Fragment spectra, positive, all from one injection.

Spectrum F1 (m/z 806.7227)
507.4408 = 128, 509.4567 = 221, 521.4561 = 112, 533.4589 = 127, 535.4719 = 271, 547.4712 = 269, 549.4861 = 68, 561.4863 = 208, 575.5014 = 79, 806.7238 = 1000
Level 3: TG 47:2 | C50H92O6 | [M+NH4]+. Retention 10.0 min.
Fragment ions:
507.4408 = C32H59O4+
509.4567 = C32H61O4+
521.4561 = C33H61O4+
533.4589 = C34H61O4+
535.4719 = C34H63O4+
547.4712 = C35H63O4+
549.4861 = C35H65O4+
561.4863 = C36H65O4+
575.5014 = C37H67O4+
806.7238 = C50H96NO6+ precursor

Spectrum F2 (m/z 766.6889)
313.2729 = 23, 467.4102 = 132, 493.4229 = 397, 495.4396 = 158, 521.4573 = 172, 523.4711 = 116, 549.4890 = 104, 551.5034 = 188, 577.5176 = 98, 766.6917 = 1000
[M+NH4]+ of TG 44:1, C47H88O6 (rule-based lipid annotation). Retention 9.9 min.
Fragment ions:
313.2729 = C19H37O3+
467.4102 = C29H55O4+
495.4396 = C31H59O4+
521.4573 = C33H61O4+
523.4711 = C33H63O4+
549.4890 = C35H65O4+
551.5034 = C35H67O4+
577.5176 = C37H69O4+
766.6917 = C47H92NO6+ precursor

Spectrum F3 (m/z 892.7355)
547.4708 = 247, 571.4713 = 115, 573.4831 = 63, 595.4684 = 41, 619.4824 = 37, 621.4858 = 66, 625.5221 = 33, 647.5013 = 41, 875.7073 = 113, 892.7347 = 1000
Composition C57H98NO6+; not identified further. Retention 9.9 min.
Fragment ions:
547.4708 = C35H63O4+
571.4713 = C37H63O4+
619.4824 = C37H65NO6+•
621.4858 = C41H65O4+
625.5221 = C41H69O4+
647.5013 = C43H67O4+
892.7347 = C57H98NO6+ precursor

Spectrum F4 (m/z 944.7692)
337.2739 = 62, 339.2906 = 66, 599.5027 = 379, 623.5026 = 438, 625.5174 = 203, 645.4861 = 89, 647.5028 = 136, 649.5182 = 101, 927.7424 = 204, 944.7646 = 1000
triacylglycerol; TG 58:10; C61H98O6; [M+NH4]+. Retention 10.0 min.
Fragment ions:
337.2739 = C21H37O3+
339.2906 = C21H39O3+
599.5027 = C39H67O4+
623.5026 = C41H67O4+
625.5174 = C41H69O4+
645.4861 = C43H65O4+
647.5028 = C43H67O4+
649.5182 = C43H69O4+
927.7424 = C61H99O6+ (loss of NH3)
944.7646 = C61H102NO6+ precursor

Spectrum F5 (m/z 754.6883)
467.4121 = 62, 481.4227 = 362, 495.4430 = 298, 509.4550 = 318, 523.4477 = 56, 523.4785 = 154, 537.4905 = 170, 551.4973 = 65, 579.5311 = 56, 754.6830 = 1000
Level 3: TG 43:0 | C46H88O6 | [M+NH4]+. Retention 10.0 min.
Fragment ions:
467.4121 = C29H55O4+
495.4430 = C31H59O4+
509.4550 = C32H61O4+
537.4905 = C34H65O4+

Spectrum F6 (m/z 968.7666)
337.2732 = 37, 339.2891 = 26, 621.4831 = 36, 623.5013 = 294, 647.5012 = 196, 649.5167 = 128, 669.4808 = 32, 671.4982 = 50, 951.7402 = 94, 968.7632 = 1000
triacylglycerol; TG 60:12; C63H98O6; [M+NH4]+. Retention 9.9 min.
Fragment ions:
337.2732 = C21H37O3+
339.2891 = C21H39O3+
623.5013 = C41H67O4+
647.5012 = C43H67O4+
649.5167 = C43H69O4+
669.4808 = C44H63NO4+•
951.7402 = C63H99O6+ (loss of NH3)
968.7632 = C63H102NO6+ precursor

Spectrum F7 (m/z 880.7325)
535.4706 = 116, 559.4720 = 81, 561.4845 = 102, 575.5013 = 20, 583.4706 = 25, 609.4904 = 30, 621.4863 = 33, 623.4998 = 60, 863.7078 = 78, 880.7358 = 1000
Likely formula C56H94O6 ([M+NH4]+, ion C56H98NO6+). Retention 9.9 min.
Fragment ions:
535.4706 = C34H63O4+
559.4720 = C36H63O4+
575.5013 = C37H67O4+
583.4706 = C38H63O4+
609.4904 = C40H65O4+
621.4863 = C41H65O4+
880.7358 = C56H98NO6+ precursor

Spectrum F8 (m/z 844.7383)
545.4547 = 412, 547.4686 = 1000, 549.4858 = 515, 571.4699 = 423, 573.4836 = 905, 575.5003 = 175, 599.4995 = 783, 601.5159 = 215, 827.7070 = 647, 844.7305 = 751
Formula only (level 4): ion C53H98NO6+; adduct uncertain. Retention 10.0 min.
Fragment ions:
545.4547 = C35H61O4+
549.4858 = C35H65O4+
571.4699 = C37H63O4+

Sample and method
Sample origin: Homo sapiens
Study design: Plasma from patients with treatment-resistant depression undergoing electroconvulsive therapy was profiled by untargeted LC-MS. Samples were taken before the first ECT treatment and about 3 weeks later, before the tenth treatment, to look for biomarkers of treatment response.
Run details: material: blood plasma; time: about 3 weeks, before tenth ECT; method: QTOF positive mode; clinical group: treatment-resistant depression; treatment: electroconvulsive therapy
Study: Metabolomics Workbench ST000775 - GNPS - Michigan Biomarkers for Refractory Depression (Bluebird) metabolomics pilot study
Tags: Metabolomics Workbench, ST000775, MS analysis
